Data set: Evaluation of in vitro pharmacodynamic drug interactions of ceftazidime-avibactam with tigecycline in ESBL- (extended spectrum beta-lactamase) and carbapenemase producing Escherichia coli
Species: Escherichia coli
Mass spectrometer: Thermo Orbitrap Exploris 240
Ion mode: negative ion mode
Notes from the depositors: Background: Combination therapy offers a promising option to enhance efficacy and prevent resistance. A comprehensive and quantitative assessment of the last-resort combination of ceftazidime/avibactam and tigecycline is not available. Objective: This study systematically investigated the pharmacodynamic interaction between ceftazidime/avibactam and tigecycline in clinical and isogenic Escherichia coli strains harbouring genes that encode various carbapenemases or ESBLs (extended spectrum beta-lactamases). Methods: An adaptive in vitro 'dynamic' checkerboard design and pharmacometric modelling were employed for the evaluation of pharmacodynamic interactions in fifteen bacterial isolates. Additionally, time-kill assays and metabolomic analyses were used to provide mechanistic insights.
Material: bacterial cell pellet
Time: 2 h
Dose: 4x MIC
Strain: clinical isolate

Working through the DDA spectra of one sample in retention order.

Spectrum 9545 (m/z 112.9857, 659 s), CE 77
68.996/100.0 (CF3-)
44.998/21.4
52.060/14.7
94.994/14.3
Ion C2F3O2-, likely [M-H]- of C2HF3O2; structure open. Class: Carboxylic acids and derivatives. Estimated probability 0.94.
Ranked candidates for C2HF3O2 [M-H]-: Trifluoroacetic acid, O=C(O)C(F)(F)F (49%); 2,2-difluoro-2-hydroxyacetyl fluoride, O=C(F)C(O)(F)F (10%); 3,3,4-trifluorodioxetane, FC1OOC1(F)F (5%); other (36%)

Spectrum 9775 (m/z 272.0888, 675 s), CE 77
143.047/100.0 (C5H7N2O3-)
128.036/47.1 (C5H6NO3-)
99.057/39.0 (C4H7N2O-)
58.030/22.1 (C2H4NO-)
74.025/13.0 (C2H4NO2-)
128.853/11.3
146.048/10.8
87.057/10.8 (C3H7N2O-)
153.068/9.7
86.062/9.7 (C4H8NO-)
92.951/9.7
The ion is C10H14N3O6-. Class: Carboxylic acids and derivatives. Estimated probability 1.00.

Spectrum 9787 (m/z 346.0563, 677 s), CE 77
78.959/100.0 (O3P-)
96.970/22.1 (H2O4P-)
346.056/11.5 (C10H13N5O7P- precursor)
134.047/10.5 (C5H4N5-)
150.981/2.9 (C3H4O5P-)
211.002/2.1 (C5H8O7P-)
[M-H]-, C10H14N5O7P, Nc1ncnc2c1ncn2C1OC(COP(=O)(O)O)C(O)C1O, adenosine 5'-monophosphate [level 2] Alternative with the same formula: 3'-AMP (Nc1ncnc2c1ncn2C1OC(CO)C(OP(=O)(O)O)C1O). Compound class: Nucleosides, nucleotides, and analogues / Purine nucleotides.

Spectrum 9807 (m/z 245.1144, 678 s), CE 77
116.072/100.0 (C5H10NO2-)
201.125/80.7 (C9H17N2O3-)
245.115/62.1 (C10H17N2O5- precursor)
157.135/40.0 (C8H17N2O-)
128.035/38.7 (C5H6NO3-)
227.104/35.3 (C10H15N2O4-)
115.088/27.4 (C5H11N2O-)
102.056/22.7 (C4H8NO2-)
183.115/11.5 (C9H15N2O2-)
59.014/9.8 (C2H3O2- acetate or sugar cross-ring ion)
68.051/7.7
Level 2: Val-Glu | C10H18N2O5 | [M-H]- | CC(C)C(N)C(=O)NC(CCC(=O)O)C(=O)O. Class: Organic acids and derivatives > Carboxylic acids and derivatives.

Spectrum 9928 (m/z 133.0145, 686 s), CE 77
115.004/100.0 (C4H3O4-)
71.014/58.3 (C3H3O2-)
133.015/28.4 (C4H5O5- precursor)
97.932/23.5
127.997/11.7
57.035/10.5
The ion is C4H5O5-. Estimated probability 1.00.

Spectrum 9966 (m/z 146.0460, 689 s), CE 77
102.056/100.0 (C4H8NO2-)
128.036/49.3 (C5H6NO3-)
146.046/44.8 (C5H8NO4- precursor)
C5H9NO4, seen as [M-H]-; assigned to glutamic acid, NC(CCC(=O)O)C(=O)O. Class: Carboxylic acids and derivatives. Estimated probability 0.96.
Ranked candidates for C5H9NO4 [M-H]-: glutamic acid, NC(CCC(=O)O)C(=O)O (96%); other (4%)

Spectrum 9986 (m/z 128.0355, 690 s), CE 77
128.036/100.0 (C5H6NO3- precursor)
82.030/1.1 (C4H4NO-)
84.046/0.9 (C4H6NO-)
47.990/0.6
The ion is C5H6NO3-. Estimated probability 1.00.

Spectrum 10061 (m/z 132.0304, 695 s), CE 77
88.041/100.0 (C3H6NO2-)
132.030/47.8 (C4H6NO4- precursor)
115.004/18.1 (C4H3O4-)
71.014/16.2 (C3H3O2-)
114.020/7.1 (C4H4NO3-)
91.005/6.5 (C2H3O4-)
C4H7NO4, seen as [M-H]-; assigned to Aspartic acid, NC(CC(=O)O)C(=O)O. Class: Carboxylic acids and derivatives. Estimated probability 0.97.
Ranked candidates for C4H7NO4 [M-H]-: Aspartic acid, NC(CC(=O)O)C(=O)O (97%); other (3%)

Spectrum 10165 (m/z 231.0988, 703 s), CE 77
115.088/100.0 (C5H11N2O-)
187.109/36.6 (C8H15N2O3-)
115.004/28.4 (C4H3O4-)
231.099/27.7 (C9H15N2O5- precursor)
116.072/23.4 (C5H10NO2-)
88.041/20.7 (C3H6NO2-)
71.014/10.9 (C3H3O2-)
143.119/8.5 (C7H15N2O-)
213.089/4.3 (C9H13N2O4-)
215.063/2.8
85.961/2.6
The ion is C9H15N2O5-. Class: Carboxylic acids and derivatives. Estimated probability 1.00.

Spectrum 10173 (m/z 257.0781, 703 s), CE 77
128.035/100.0 (C5H6NO3-)
127.051/24.1 (C5H7N2O2-)
239.068/23.9 (C10H11N2O5-)
82.030/23.7 (C4H4NO-)
169.098/18.2 (C8H13N2O2-)
213.089/13.3
113.072/11.0 (C5H9N2O-)
195.078/10.3 (C9H11N2O3-)
109.041/9.0 (C5H5N2O-)
84.046/8.9 (C4H6NO-)
257.079/7.6 (C10H13N2O6- precursor)
109.077/6.5 (C6H9N2-)
102.056/3.2
153.068/2.2
250.872/2.1
The ion is C10H13N2O6-. Class: Carboxylic acids and derivatives. Estimated probability 1.00.

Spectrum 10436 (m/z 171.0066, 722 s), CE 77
78.959/100.0 (O3P-)
171.007/9.0 (C3H8O6P- precursor)
96.970/8.6 (H2O4P-)
91.080/2.7
Ion C3H8O6P-, likely [M-H]- of C3H9O6P; structure open. Estimated probability 0.92.
Ranked candidates for C3H9O6P [M-H]-: Glycerol 2-phosphate, O=P(O)(O)OC(CO)CO (36%); Glycerol 3-phosphate, O=P(O)(O)OCC(O)CO (15%); 1,1-dihydroxypropan-2-yl dihydrogen phosphate, CC(OP(=O)(O)O)C(O)O (14%); other (35%)

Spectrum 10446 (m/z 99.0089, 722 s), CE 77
99.009/100.0 (C4H3O3- precursor)
55.019/87.9 (C3H3O-)
75.993/7.3
Ion C4H3O3-, likely [M-H]- of C4H4O3; structure open. Estimated probability 0.96.
Ranked candidates for C4H4O3 [M-H]-: Succinic anhydride, O=C1CCC(=O)O1 (8%); O=C(O)C1=CC1O (in silico) (3%); other (89%)

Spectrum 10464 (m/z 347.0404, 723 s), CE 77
78.959/100.0 (O3P- metaphosphate)
96.970/25.8 (H2O4P- dihydrogen phosphate)
135.031/17.9 (C5H3N4O-)
347.041/9.6 (C10H12N4O8P- precursor)
92.026/5.7 (C4H2N3-)
150.980/4.2 (C3H4O5P-)
66.024/3.3
[M-H]- of Inosine-5'-monophosphate (C10H13N4O8P); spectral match. OC1C(COP(=O)(O)O)OC(n2cnc3c(=O)[nH]cnc32)C1O. Class: Purine nucleotides.

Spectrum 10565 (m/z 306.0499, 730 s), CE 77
78.959/100.0 (O3P- metaphosphate)
96.970/23.4 (H2O4P- dihydrogen phosphate)
195.007/12.3 (C5H8O6P-)
143.047/11.8
110.036/9.8 (C4H4N3O-)
176.995/6.1
306.048/5.8 (C9H13N3O7P- precursor)
201.835/5.2
151.845/5.1
171.818/5.1
63.094/4.5
Neutral formula C9H14N3O7P ([M-H]-); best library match 2'-deoxycytidine 5'-monophosphate, SMILES O=c1nc(N)ccn1C1CC(O)C(COP(=O)(O)O)O1. (Pyrimidine nucleotides)

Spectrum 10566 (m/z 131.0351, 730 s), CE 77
87.045/100.0 (C4H7O2-)
131.035/28.1 (C5H7O4- precursor)
61.989/12.8
69.035/10.0 (C4H5O-)
80.904/8.5
The ion is C5H7O4-. Estimated probability 1.00.

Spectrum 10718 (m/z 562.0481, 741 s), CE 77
78.959/100.0 (O3P-)
323.029/23.4 (C9H12N2O9P-)
96.970/18.7 (H2O4P-)
158.926/10.4
238.013/4.9 (C6H9NO7P-)
384.983/4.6
211.001/4.3 (C5H8O7P-)
272.958/3.9
395.007/3.6
406.048/3.5
99.121/2.9
111.020/2.8
Ion C15H22N3O16P2-, likely [M-H]- of C15H23N3O16P2; structure open. Class: Pyrimidine nucleotides. Estimated probability 0.98.
Ranked candidates for C15H23N3O16P2 [M-H]-: UDP-4-deoxy-4-formamido-arabinopyranose, O=CNC1COC(OP(=O)(O)OP(=O)(O)OCC2OC(n3ccc(=O)[nH]c3=O)C(O)C2O)C(O)C1O (15%); other (85%)

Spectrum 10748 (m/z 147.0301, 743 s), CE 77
129.020/100.0 (C5H5O4-)
85.030/32.3 (C4H5O2-)
57.035/31.2 (C3H5O-)
147.030/27.8 (C5H7O5- precursor)
103.040/26.0 (C4H7O3-)
101.025/22.2 (C4H5O3-)
61.988/7.6
Level 2: 2-Hydroxyglutaric acid | C5H8O5 | [M-H]- | O=C(O)CCC(O)C(=O)O Ambiguous: 3-Hydroxyglutaric acid (O=C(O)CC(O)CC(=O)O) fits too. Class: Hydroxy acids and derivatives.

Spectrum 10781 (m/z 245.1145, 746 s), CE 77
145.099/100.0 (C6H13N2O2-)
183.114/54.7 (C9H15N2O2-)
155.120/24.2 (C8H15N2O-)
98.025/19.0 (C4H4NO2-)
123.080/16.7
144.965/14.7
55.027/14.5
Ion C10H17N2O5-, likely [M-H]- of C10H18N2O5; structure open. Class: Carboxylic acids and derivatives. Estimated probability 0.98.
Ranked candidates for C10H18N2O5 [M-H]-: 6-amino-2-(3-carboxypropanoylamino)hexanoic acid, NCCCCC(NC(=O)CCC(=O)O)C(=O)O (35%); other (65%)

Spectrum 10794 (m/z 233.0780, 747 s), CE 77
73.041/100.0 (C2H5N2O-)
145.062/98.4 (C5H9N2O3-)
88.040/91.5 (C3H6NO2-)
115.004/48.3 (C4H3O4-)
118.051/39.0 (C4H8NO3-)
233.078/30.1 (C8H13N2O6- precursor)
71.014/28.3 (C3H3O2-)
117.067/26.4 (C4H9N2O2-)
78.959/24.6
96.970/20.1
74.025/16.2 (C2H4NO2-)
101.073/9.0 (C4H9N2O-)
59.014/9.0 (C2H3O2-)
69.018/7.4
89.115/6.6
The ion is C8H13N2O6-. Class: Carboxylic acids and derivatives. Estimated probability 1.00.

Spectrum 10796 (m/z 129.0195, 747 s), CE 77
85.030/100.0 (C4H5O2-)
129.020/47.9 (C5H5O4- precursor)
101.025/33.3 (C4H5O3-)
57.035/3.5
64.027/3.1
105.090/2.9
The ion is C5H5O4-. Estimated probability 1.00.

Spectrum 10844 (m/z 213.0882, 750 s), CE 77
151.088/100.0 (C8H11N2O-)
98.025/98.7 (C4H4NO2-)
169.099/34.4 (C8H13N2O2-)
141.103/29.7 (C7H13N2O-)
114.937/21.5
70.030/13.7 (C3H4NO-)
53.958/13.6
108.878/12.7
Ion C9H13N2O4-, likely [M-H]- of C9H14N2O4; structure open. Class: Carboxylic acids and derivatives. Estimated probability 0.91.
Ranked candidates for C9H14N2O4 [M-H]-: 5-amino-2-(2,5-dioxopyrrolidin-1-yl)pentanoic acid, NCCCC(C(=O)O)N1C(=O)CCC1=O (29%); 4-oxo-4-[(2-oxopiperidin-3-yl)amino]butanoic acid, O=C(O)CCC(=O)NC1CCCNC1=O (16%); 5-amino-2-[[(E)-4-oxobut-2-enoyl]amino]pentanoic acid, NCCCC(NC(=O)C=CC=O)C(=O)O (5%); other (50%)

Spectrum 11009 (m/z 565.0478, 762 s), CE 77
78.959/100.0 (O3P-)
323.029/47.9 (C9H12N2O9P-)
96.970/20.8 (H2O4P-)
241.012/10.1 (C6H10O8P-)
158.926/8.7
384.985/8.2 (C9H11N2O11P2-)
272.957/5.6 (C5H7O9P2-)
211.001/5.0 (C5H8O7P-)
111.020/4.9 (C4H3N2O2-)
320.979/4.3 (C6H11O11P2-)
280.023/3.4 (C8H11NO8P-)
138.980/2.5 (C2H4O5P-)
62.964/2.2
150.980/2.1 (C3H4O5P-)
402.995/2.0 (C9H13N2O12P2-)
Level 2: Uridine diphosphate glucose | C15H24N2O17P2 | [M-H]- | O=c1ccn(C2OC(COP(=O)(O)OP(=O)(O)OC3OC(CO)C(O)C(O)C3O)C(O)C2O)c(=O)[nH]1 Isomers are not excluded. (Nucleosides, nucleotides, and analogues > Pyrimidine nucleotides)

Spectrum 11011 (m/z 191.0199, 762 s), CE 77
111.009/100.0 (C5H3O3-)
87.009/53.0 (C3H3O3-)
85.030/28.6 (C4H5O2-)
57.035/8.8 (C3H5O-)
191.020/8.1 (C6H7O7- precursor)
129.020/7.9 (C5H5O4-)
174.107/3.5
72.899/3.2
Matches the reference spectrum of Citric acid. Formula C6H8O7, ion [M-H]-, structure O=C(O)CC(O)(CC(=O)O)C(=O)O. Belongs to Organic acids and derivatives > Carboxylic acids and derivatives.

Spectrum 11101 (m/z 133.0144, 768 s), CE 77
115.004/100.0 (C4H3O4-)
71.014/60.6 (C3H3O2-)
133.014/41.1 (C4H5O5- precursor)
43.019/15.4 (C2H3O-)
72.993/12.3 (C2HO3-)
89.025/8.2 (C3H5O3-)
78.037/6.8
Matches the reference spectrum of Malic acid. Formula C4H6O5, ion [M-H]-, structure O=C(O)CC(O)C(=O)O. (Organic acids and derivatives / Hydroxy acids and derivatives)

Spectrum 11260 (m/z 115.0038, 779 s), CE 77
71.014/100.0 (C3H3O2-)
115.004/16.1 (C4H3O4- precursor)
59.014/6.5 (C2H3O2-)
82.962/6.3
The ion is C4H3O4-. Possibly formed in the source. Estimated probability 1.00.

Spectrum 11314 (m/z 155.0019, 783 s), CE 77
96.960/100.0 (HO4S-)
76.970/64.5 (CHO2S-)
78.959/42.8
The ion is C3H7O5S-. Estimated probability 0.97.

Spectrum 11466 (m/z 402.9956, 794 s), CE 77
78.959/100.0 (O3P- metaphosphate)
158.925/33.6
111.020/13.4 (C4H3N2O2-)
402.995/6.5 (C9H13N2O12P2- precursor)
272.958/5.5 (C5H7O9P2-)
384.984/4.2
96.970/2.9 (H2O4P- dihydrogen phosphate)
305.019/2.1
Uridine 5'-diphosphate, C9H14N2O12P2, [M-H]-, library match (level 2). SMILES O=c1ccn(C2OC(COP(=O)(O)OP(=O)(O)O)C(O)C2O)c(=O)[nH]1. Class: Nucleosides, nucleotides, and analogues > Pyrimidine nucleotides.

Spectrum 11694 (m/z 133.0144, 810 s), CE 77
115.004/100.0 (C4H3O4-)
71.014/55.0 (C3H3O2-)
133.014/51.9 (C4H5O5- precursor)
72.993/13.9 (C2HO3-)
43.019/12.3 (C2H3O-)
89.025/7.1 (C3H5O3-)
46.907/5.3
Neutral formula C4H6O5 ([M-H]-); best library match Malic acid, SMILES O=C(O)CC(O)C(=O)O. (Organic acids and derivatives / Hydroxy acids and derivatives)

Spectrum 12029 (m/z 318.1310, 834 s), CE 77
189.088/100.0 (C7H13N2O4-)
128.036/58.2 (C5H6NO3-)
128.072/20.3 (C6H10NO2-)
300.121/18.9 (C12H18N3O6-)
171.078/11.8 (C7H11N2O3-)
282.110/9.4 (C12H16N3O5-)
145.099/8.1 (C6H13N2O2-)
127.052/7.6 (C5H7N2O2-)
318.132/4.9 (C12H20N3O7- precursor)
127.089/4.0 (C6H11N2O-)
212.141/3.3
256.131/3.3
238.119/3.2
172.062/3.0
82.030/2.4
194.131/2.1
126.057/2.0
The ion is C12H20N3O7-. Class: Carboxylic acids and derivatives. Estimated probability 1.00.
